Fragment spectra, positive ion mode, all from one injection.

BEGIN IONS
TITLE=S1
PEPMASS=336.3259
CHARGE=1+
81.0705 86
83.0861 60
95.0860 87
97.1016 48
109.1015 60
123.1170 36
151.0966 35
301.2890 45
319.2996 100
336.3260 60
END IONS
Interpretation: Ion C22H42NO+, likely [M+H]+ of C22H41NO; structure open. (p = 0.95). Retention time: 14.1 min.
Peak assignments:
- 81.0705 C6H9+
- 83.0861 C6H11+
- 95.0860 C7H11+
- 97.1016 C7H13+
- 109.1015 C8H13+
- 123.1170 C9H15+
- 301.2890 C22H37+
- 319.2996 C22H39O+
- 336.3260 precursor

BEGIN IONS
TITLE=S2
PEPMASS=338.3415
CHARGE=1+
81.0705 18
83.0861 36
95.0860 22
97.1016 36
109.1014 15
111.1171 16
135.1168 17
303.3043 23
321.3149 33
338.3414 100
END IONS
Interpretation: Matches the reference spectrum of FA 22:1 amide: C22H43NO, ion [M+H]+. Compound class: fatty acid amide. Retention time: 14.1 min.
Peak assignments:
- 81.0705 C6H9+
- 83.0861 C6H11+
- 95.0860 C7H11+
- 97.1016 C7H13+
- 109.1014 C8H13+
- 111.1171 C8H15+
- 135.1168 C10H15+
- 338.3414 precursor

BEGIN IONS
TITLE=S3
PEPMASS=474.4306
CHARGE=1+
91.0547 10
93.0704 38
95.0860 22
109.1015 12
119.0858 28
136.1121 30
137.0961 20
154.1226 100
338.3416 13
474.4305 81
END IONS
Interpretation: Best ion formula, uncertain: C31H56NO2+. (p = 0.82). Retention time: 14.0 min.
Peak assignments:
- 91.0547 C7H7+
- 93.0704 C7H9+
- 95.0860 C7H11+
- 109.1015 C8H13+
- 119.0858 C9H11+
- 136.1121 C9H14N+
- 137.0961 C9H13O+
- 154.1226 C9H16NO+
- 338.3416 C22H44NO+
- 474.4305 precursor

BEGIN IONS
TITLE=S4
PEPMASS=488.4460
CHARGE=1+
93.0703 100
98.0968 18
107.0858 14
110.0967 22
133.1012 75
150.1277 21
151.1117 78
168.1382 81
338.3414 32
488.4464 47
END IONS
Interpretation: Ion formula C32H58NO2+; adduct and structure open. (p = 0.93). Retention time: 13.9 min.
Peak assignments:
- 93.0703 C7H9+
- 98.0968 C6H12N+
- 107.0858 C8H11+
- 110.0967 C7H12N+
- 133.1012 C10H13+
- 150.1277 C10H16N+
- 151.1117 C10H15O+
- 168.1382 C10H18NO+
- 488.4464 precursor

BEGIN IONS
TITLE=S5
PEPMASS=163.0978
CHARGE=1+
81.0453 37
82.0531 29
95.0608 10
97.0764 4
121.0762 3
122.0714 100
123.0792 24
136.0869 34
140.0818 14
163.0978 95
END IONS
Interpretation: Ion formula C8H11N4+; adduct and structure open. (p = 1.00). Retention time: 13.8 min.
Peak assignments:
- 81.0453 C4H5N2+
- 95.0608 C5H7N2+
- 122.0714 C6H8N3+
- 123.0792 C6H9N3+•
- 136.0869 C7H10N3+
- 163.0978 precursor

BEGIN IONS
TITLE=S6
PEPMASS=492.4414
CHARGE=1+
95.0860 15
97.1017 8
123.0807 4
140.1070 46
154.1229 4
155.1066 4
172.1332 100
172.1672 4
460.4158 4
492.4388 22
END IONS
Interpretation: Ion formula C31H58NO3+; adduct and structure open. (p = 0.96). Retention time: 14.1 min.
Peak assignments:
- 95.0860 C7H11+
- 97.1017 C7H13+
- 140.1070 C8H14NO+
- 155.1066 C9H15O2+
- 172.1332 C9H18NO2+
- 492.4388 precursor

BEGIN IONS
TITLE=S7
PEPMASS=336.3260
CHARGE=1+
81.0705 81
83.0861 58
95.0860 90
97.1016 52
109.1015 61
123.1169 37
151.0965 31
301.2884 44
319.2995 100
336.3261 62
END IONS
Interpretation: Ion C22H42NO+, likely [M+H]+ of C22H41NO; structure open. (p = 0.95). Retention time: 13.8 min.
Peak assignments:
- 81.0705 C6H9+
- 83.0861 C6H11+
- 95.0860 C7H11+
- 97.1016 C7H13+
- 109.1015 C8H13+
- 123.1169 C9H15+
- 319.2995 C22H39O+
- 336.3261 precursor

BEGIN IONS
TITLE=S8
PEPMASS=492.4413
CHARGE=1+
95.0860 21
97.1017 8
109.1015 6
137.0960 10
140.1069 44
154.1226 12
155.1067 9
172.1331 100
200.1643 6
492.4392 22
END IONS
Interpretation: Ion C31H58NO3+, likely [M+H]+ of C31H57NO3; structure open. (p = 0.84). Retention time: 13.9 min.
Peak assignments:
- 95.0860 C7H11+
- 97.1017 C7H13+
- 109.1015 C8H13+
- 137.0960 C9H13O+
- 140.1069 C8H14NO+
- 154.1226 C9H16NO+
- 155.1067 C9H15O2+
- 172.1331 C9H18NO2+
- 200.1643 C11H22NO2+
- 492.4392 precursor

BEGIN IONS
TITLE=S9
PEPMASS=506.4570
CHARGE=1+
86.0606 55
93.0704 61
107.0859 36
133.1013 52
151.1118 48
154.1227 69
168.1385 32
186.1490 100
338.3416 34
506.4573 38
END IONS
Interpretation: Ion C32H60NO3+, likely [M+H]+ of C32H59NO3; structure open. (p = 0.82). Retention time: 14.1 min.
Peak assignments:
- 86.0606 C4H8NO+
- 93.0704 C7H9+
- 107.0859 C8H11+
- 133.1013 C10H13+
- 151.1118 C10H15O+
- 154.1227 C9H16NO+
- 168.1385 C10H18NO+
- 186.1490 C10H20NO2+
- 338.3416 C22H44NO+
- 506.4573 precursor

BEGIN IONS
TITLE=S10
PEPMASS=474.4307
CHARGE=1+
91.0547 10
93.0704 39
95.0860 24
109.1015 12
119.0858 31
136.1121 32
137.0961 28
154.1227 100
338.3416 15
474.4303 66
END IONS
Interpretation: Best ion formula, uncertain: C31H56NO2+. (p = 0.82). Retention time: 14.1 min.
Peak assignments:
- 91.0547 C7H7+
- 93.0704 C7H9+
- 95.0860 C7H11+
- 109.1015 C8H13+
- 119.0858 C9H11+
- 136.1121 C9H14N+
- 137.0961 C9H13O+
- 154.1227 C9H16NO+
- 338.3416 C22H44NO+
- 474.4303 precursor

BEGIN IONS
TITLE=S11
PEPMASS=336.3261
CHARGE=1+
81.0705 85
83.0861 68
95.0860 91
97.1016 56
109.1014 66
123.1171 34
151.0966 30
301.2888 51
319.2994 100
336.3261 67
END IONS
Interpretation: Ion formula C22H42NO+; adduct and structure open. (p = 0.99). Retention time: 13.9 min.
Peak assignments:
- 81.0705 C6H9+
- 83.0861 C6H11+
- 95.0860 C7H11+
- 97.1016 C7H13+
- 109.1014 C8H13+
- 123.1171 C9H15+
- 301.2888 C22H37+
- 319.2994 C22H39O+
- 336.3261 precursor

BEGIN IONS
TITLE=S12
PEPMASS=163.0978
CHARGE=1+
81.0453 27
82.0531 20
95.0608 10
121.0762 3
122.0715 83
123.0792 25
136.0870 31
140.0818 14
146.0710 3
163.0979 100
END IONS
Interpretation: Ion formula C8H11N4+; adduct and structure open. (p = 1.00). Retention time: 14.0 min.
Peak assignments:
- 81.0453 C4H5N2+
- 95.0608 C5H7N2+
- 122.0715 C6H8N3+
- 123.0792 C6H9N3+•
- 136.0870 C7H10N3+
- 163.0979 precursor

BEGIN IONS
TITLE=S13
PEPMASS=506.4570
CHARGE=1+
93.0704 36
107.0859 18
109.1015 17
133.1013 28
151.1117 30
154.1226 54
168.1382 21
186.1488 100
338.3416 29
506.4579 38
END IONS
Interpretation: Ion C32H60NO3+, likely [M+H]+ of C32H59NO3; structure open. (p = 0.83). Retention time: 14.0 min.
Peak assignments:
- 93.0704 C7H9+
- 107.0859 C8H11+
- 109.1015 C8H13+
- 133.1013 C10H13+
- 151.1117 C10H15O+
- 154.1226 C9H16NO+
- 168.1382 C10H18NO+
- 186.1488 C10H20NO2+
- 338.3416 C22H44NO+
- 506.4579 precursor

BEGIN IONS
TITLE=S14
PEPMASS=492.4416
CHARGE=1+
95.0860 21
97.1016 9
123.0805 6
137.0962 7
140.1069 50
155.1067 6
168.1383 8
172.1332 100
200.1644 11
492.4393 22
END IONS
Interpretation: Ion formula C31H58NO3+; adduct and structure open. (p = 0.96). Retention time: 14.0 min.
Peak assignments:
- 95.0860 C7H11+
- 97.1016 C7H13+
- 123.0805 C8H11O+
- 137.0962 C9H13O+
- 140.1069 C8H14NO+
- 155.1067 C9H15O2+
- 168.1383 C10H18NO+
- 172.1332 C9H18NO2+
- 200.1644 C11H22NO2+
- 492.4393 precursor

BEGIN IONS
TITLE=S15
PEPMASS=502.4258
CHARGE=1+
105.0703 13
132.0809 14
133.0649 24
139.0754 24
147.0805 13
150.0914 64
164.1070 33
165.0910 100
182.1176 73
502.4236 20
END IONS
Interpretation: Ion C32H56NO3+, likely [M+H]+ of C32H55NO3; structure open. (p = 0.84). Retention time: 14.0 min.
Peak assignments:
- 105.0703 C8H9+
- 132.0809 C9H10N+
- 133.0649 C9H9O+
- 139.0754 C8H11O2+
- 147.0805 C10H11O+
- 150.0914 C9H12NO+
- 164.1070 C10H14NO+
- 165.0910 C10H13O2+
- 182.1176 C10H16NO2+
- 502.4236 precursor

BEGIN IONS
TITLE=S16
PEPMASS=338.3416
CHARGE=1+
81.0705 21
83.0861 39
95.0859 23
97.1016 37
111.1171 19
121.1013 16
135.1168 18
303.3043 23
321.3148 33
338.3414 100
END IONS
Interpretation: Ion formula C22H44NO+; adduct and structure open. Class: Fatty Acyls. (p = 1.00). Retention time: 14.0 min.
Peak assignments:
- 81.0705 C6H9+
- 83.0861 C6H11+
- 95.0859 C7H11+
- 97.1016 C7H13+
- 111.1171 C8H15+
- 121.1013 C9H13+
- 135.1168 C10H15+
- 338.3414 precursor

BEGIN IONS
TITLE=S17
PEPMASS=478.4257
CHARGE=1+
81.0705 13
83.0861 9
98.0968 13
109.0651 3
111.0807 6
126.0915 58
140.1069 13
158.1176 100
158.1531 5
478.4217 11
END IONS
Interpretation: Ion formula C30H56NO3+; adduct and structure open. (p = 0.98). Retention time: 14.0 min.
Peak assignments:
- 81.0705 C6H9+
- 83.0861 C6H11+
- 98.0968 C6H12N+
- 111.0807 C7H11O+
- 126.0915 C7H12NO+
- 140.1069 C8H14NO+
- 158.1176 C8H16NO2+
- 478.4217 precursor

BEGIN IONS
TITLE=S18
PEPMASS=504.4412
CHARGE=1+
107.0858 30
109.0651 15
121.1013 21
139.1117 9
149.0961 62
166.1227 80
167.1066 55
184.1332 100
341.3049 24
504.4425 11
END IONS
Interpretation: Ion formula C32H58NO3+; adduct and structure open. (p = 0.98). Retention time: 14.1 min.
Peak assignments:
- 107.0858 C8H11+
- 109.0651 C7H9O+
- 121.1013 C9H13+
- 139.1117 C9H15O+
- 149.0961 C10H13O+
- 166.1227 C10H16NO+
- 167.1066 C10H15O2+
- 184.1332 C10H18NO2+
- 341.3049 C21H41O3+
- 504.4425 precursor

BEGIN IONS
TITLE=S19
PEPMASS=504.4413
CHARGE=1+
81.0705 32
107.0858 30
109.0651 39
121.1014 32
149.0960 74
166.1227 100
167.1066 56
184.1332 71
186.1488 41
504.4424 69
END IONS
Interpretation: Ion formula C32H58NO3+; adduct and structure open. (p = 0.98). Retention time: 13.9 min.
Peak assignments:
- 81.0705 C6H9+
- 107.0858 C8H11+
- 109.0651 C7H9O+
- 121.1014 C9H13+
- 149.0960 C10H13O+
- 166.1227 C10H16NO+
- 167.1066 C10H15O2+
- 184.1332 C10H18NO2+
- 186.1488 C10H20NO2+
- 504.4424 precursor

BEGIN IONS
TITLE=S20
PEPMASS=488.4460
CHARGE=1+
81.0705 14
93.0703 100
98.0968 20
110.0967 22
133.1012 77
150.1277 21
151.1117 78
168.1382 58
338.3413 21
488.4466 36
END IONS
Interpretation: Ion formula C32H58NO2+; adduct and structure open. (p = 0.93). Retention time: 14.0 min.
Peak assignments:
- 81.0705 C6H9+
- 93.0703 C7H9+
- 98.0968 C6H12N+
- 110.0967 C7H12N+
- 133.1012 C10H13+
- 150.1277 C10H16N+
- 151.1117 C10H15O+
- 168.1382 C10H18NO+
- 488.4466 precursor

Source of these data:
Organism listed for the study: Microbiota
MS platform: Q Exactive
Run details: material: coral reef dissolved organic matter; method: Q Exactive
Study: 190325 TX CU18 MCSMAC MeOH H20 FA
